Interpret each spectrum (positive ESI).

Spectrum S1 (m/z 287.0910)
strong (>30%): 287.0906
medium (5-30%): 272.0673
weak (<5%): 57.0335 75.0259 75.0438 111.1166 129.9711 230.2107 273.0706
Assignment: Likely formula C16H14O5 ([M+H]+, ion C16H15O5+). (p = 0.97). RT = 646 s.
Fragment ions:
57.0335 C3H5O+
75.0438 C3H7O2+
272.0673 C15H12O5+•
287.0906 C16H15O5+ (precursor)

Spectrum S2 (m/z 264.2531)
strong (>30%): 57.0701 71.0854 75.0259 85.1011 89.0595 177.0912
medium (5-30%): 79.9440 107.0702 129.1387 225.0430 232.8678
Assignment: Likely formula C14H30O3 ([M+NH4]+, ion C14H34NO3+). Class: Organooxygen compounds. (p = 0.92). RT = 646 s.
Ranked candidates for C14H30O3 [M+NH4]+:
2-(2-decoxyethoxy)ethanol, CCCCCCCCCCOCCOCCO: 0.13
2-[2-(7-methylnonoxy)ethoxy]ethanol, CCC(C)CCCCCCOCCOCCO: 0.10
2-[2-(8-methylnonoxy)ethoxy]ethanol, CC(C)CCCCCCCOCCOCCO: 0.05
2-[2-(3-methylnonoxy)ethoxy]ethanol, CCCCCCC(C)CCOCCOCCO: 0.03
CC(C)CCCC(C)CCOCCOCCO (in silico): 0.03
other: 0.66
Fragment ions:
57.0701 C4H9+
71.0854 C5H11+
85.1011 C6H13+
107.0702 C4H11O3+

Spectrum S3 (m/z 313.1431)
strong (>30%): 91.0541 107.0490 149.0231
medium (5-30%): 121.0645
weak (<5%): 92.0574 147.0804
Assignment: Likely formula C19H20O4 ([M+H]+, ion C19H21O4+). (p = 0.99). RT = 652 s.
Fragment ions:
91.0541 C7H7+
107.0490 C7H7O+
121.0645 C8H9O+
149.0231 C8H5O3+

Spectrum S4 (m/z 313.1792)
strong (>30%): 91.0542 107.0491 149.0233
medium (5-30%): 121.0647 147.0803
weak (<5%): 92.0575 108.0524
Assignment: Best ion formula, uncertain: C20H25O3+. (p = 0.85). RT = 654 s.
Fragment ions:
91.0542 C7H7+
107.0491 C7H7O+
121.0647 C8H9O+
147.0803 C10H11O+
149.0233 C8H5O3+

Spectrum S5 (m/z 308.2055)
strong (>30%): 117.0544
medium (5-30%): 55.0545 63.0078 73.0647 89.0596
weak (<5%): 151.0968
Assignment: Likely formula C14H26O6 ([M+NH4]+, ion C14H30NO6+). (p = 0.97). RT = 657 s.
Ranked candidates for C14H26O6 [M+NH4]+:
CC(OC(=O)OC(C)(C)C)C(C)OC(=O)OC(C)(C)C: 0.11
CC(C)(C)OC(=O)OCCCCOC(=O)OC(C)(C)C (in silico): 0.08
butan-2-yl 3-butan-2-yloxycarbonyloxybutan-2-yl carbonate, CCC(C)OC(=O)OC(C)C(C)OC(=O)OC(C)CC: 0.04
other: 0.77
Fragment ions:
55.0545 C4H7+
63.0078 CH3O3+
73.0647 C4H9O+
89.0596 C4H9O2+
117.0544 C5H9O3+

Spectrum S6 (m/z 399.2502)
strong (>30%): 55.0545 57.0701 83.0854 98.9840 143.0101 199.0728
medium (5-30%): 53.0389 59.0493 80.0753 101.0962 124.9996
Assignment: Neutral formula C18H39O7P ([M+H]+); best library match Tri(butoxyethyl)phosphate, SMILES CCCCOCCOP(=O)(OCCOCCCC)OCCOCCCC. Class: Organic acids and derivatives / Organic phosphoric acids and derivatives. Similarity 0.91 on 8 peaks. RT = 665 s.
Fragment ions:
55.0545 C4H7+
57.0701 C4H9+
83.0854 C6H11+
98.9840 H4O4P+
101.0962 C6H13O+
124.9996 C2H6O4P+
143.0101 C2H8O5P+
199.0728 C6H16O5P+

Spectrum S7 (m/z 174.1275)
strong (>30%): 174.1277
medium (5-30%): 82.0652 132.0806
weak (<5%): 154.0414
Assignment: Likely formula C12H15N ([M+H]+, ion C12H16N+). (p = 0.90). RT = 670 s.
Fragment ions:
82.0652 C5H8N+
132.0806 C9H10N+
174.1277 C12H16N+ (precursor)

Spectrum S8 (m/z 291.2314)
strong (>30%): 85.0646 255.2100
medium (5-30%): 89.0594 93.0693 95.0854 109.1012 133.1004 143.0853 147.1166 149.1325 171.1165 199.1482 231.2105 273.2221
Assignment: Ion formula C19H31O2+; adduct and structure open. (p = 1.00). RT = 689 s.
Fragment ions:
85.0646 C5H9O+
93.0693 C7H9+
95.0854 C7H11+
109.1012 C8H13+
133.1004 C10H13+
143.0853 C11H11+
147.1166 C11H15+
149.1325 C11H17+
231.2105 C17H27+
255.2100 C19H27+

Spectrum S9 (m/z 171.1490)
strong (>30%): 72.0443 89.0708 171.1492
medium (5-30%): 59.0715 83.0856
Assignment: Likely formula C9H18N2O ([M+H]+, ion C9H19N2O+). (p = 0.96). RT = 815 s.
Ranked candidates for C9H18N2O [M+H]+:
3-Cyclohexyl-1,1-dimethylurea, CN(C)C(=O)NC1CCCCC1: 0.47
other: 0.53
Fragment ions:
72.0443 C3H6NO+
83.0856 C6H11+
89.0708 C3H9N2O+
171.1492 C9H19N2O+ (precursor)

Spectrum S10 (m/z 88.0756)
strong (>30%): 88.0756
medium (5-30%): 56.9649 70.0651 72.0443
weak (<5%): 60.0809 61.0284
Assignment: Likely formula C4H9NO ([M+H]+, ion C4H10NO+). (p = 0.94). RT = 891 s.
Ranked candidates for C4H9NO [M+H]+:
Dimethylacetamide, CC(=O)N(C)C: 0.18
Butyramide, CCCC(N)=O: 0.11
2-(1-Aziridinyl)ethanol, OCCN1CC1: 0.10
Isobutyramide, CC(C)C(N)=O: 0.07
N-ethylacetamide, CCNC(C)=O: 0.03
other: 0.51
Fragment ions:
60.0809 C3H10N+
70.0651 C4H8N+
72.0443 C3H6NO+
88.0756 C4H10NO+ (precursor)

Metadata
Organisms in the study include: Aspergillaceae sp., Meruliaceae sp.
Mass spectrometer: Q Exactive Plus
Study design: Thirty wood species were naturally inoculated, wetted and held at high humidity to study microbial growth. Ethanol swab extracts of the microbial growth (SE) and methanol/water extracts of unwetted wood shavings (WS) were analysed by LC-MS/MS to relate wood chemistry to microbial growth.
Extract: ethanol swab extract
Material: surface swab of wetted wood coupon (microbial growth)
Method: reverse phase LC-MS/MS, Q Exactive Plus
Project: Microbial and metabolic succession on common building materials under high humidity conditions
